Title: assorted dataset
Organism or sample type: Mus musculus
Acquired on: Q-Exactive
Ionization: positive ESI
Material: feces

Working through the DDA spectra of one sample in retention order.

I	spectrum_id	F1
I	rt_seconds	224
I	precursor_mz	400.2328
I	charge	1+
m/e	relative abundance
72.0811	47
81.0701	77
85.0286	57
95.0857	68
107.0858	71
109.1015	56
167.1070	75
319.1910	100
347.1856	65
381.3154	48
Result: Ion formula C20H34NO7+; adduct and structure open.
Annotated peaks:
  m/z 347.1856 C20H27O5+ loss of 2 H2O + NH3
  m/z 319.1910 C19H27O4+ loss of CH7NO3
  m/z 167.1070 C10H15O2+
  m/z 109.1015 C8H13+
  m/z 107.0858 C8H11+
  m/z 95.0857 C7H11+
  m/z 85.0286 C4H5O2+
  m/z 81.0701 C6H9+

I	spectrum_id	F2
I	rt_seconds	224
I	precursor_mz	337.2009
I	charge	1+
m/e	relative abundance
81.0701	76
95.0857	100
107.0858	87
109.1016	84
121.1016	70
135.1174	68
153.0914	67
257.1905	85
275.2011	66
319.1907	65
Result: Ion formula C19H29O5+; adduct and structure open.
Annotated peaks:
  m/z 319.1907 C19H27O4+ loss of H2O
  m/z 275.2011 C18H27O2+ loss of CH2O3
  m/z 257.1905 C18H25O+ loss of CH4O4
  m/z 153.0914 C9H13O2+
  m/z 135.1174 C10H15+
  m/z 109.1016 C8H13+
  m/z 107.0858 C8H11+
  m/z 95.0857 C7H11+
  m/z 81.0701 C6H9+

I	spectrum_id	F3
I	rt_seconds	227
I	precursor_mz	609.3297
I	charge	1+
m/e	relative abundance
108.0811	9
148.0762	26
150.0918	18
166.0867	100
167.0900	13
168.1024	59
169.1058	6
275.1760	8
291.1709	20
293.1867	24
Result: Ion formula C33H45N4O7+; adduct and structure open. Class: Tetrapyrroles and derivatives.
Annotated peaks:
  m/z 293.1867 C16H25N2O3+
  m/z 291.1709 C16H23N2O3+
  m/z 275.1760 C16H23N2O2+
  m/z 168.1024 C9H14NO2+
  m/z 166.0867 C9H12NO2+
  m/z 150.0918 C9H12NO+
  m/z 148.0762 C9H10NO+
  m/z 108.0811 C7H10N+

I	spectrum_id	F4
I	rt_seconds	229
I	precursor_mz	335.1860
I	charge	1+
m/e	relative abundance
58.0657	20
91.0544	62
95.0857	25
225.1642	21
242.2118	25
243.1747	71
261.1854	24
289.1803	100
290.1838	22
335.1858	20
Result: Ion formula C19H27O5+; adduct and structure open.
Annotated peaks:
  m/z 335.1858 C19H27O5+ (precursor)
  m/z 289.1803 C18H25O3+ loss of CH2O2
  m/z 261.1854 C17H25O2+ loss of C2H2O3
  m/z 243.1747 C17H23O+ loss of C2H4O4
  m/z 225.1642 C17H21+
  m/z 95.0857 C7H11+
  m/z 91.0544 C7H7+

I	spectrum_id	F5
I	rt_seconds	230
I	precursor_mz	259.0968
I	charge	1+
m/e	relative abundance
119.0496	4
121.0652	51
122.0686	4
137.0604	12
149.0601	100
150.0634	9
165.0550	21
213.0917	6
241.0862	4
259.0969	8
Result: [M+H]+ of C15H14O4: O-Desmethylangolensin, CC(C(=O)c1ccc(O)cc1O)c1ccc(O)cc1. Class: Stilbenes.
Annotated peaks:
  m/z 259.0969 C15H15O4+ (precursor)
  m/z 213.0917 C14H13O2+ loss of CH2O2
  m/z 165.0550 C9H9O3+ (piece *C(C)C(=O)c1ccc(O)cc1O)
  m/z 149.0601 C9H9O2+ (piece *C(=O)C(C)c1ccc(O)cc1)
  m/z 137.0604 C8H9O2+
  m/z 121.0652 C8H9O+ (piece *C(C)c1ccc(O)cc1)
  m/z 119.0496 C8H7O+
Ranked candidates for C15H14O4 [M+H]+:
  O-Desmethylangolensin, CC(C(=O)c1ccc(O)cc1O)c1ccc(O)cc1 (0.97)
  not listed (0.03)
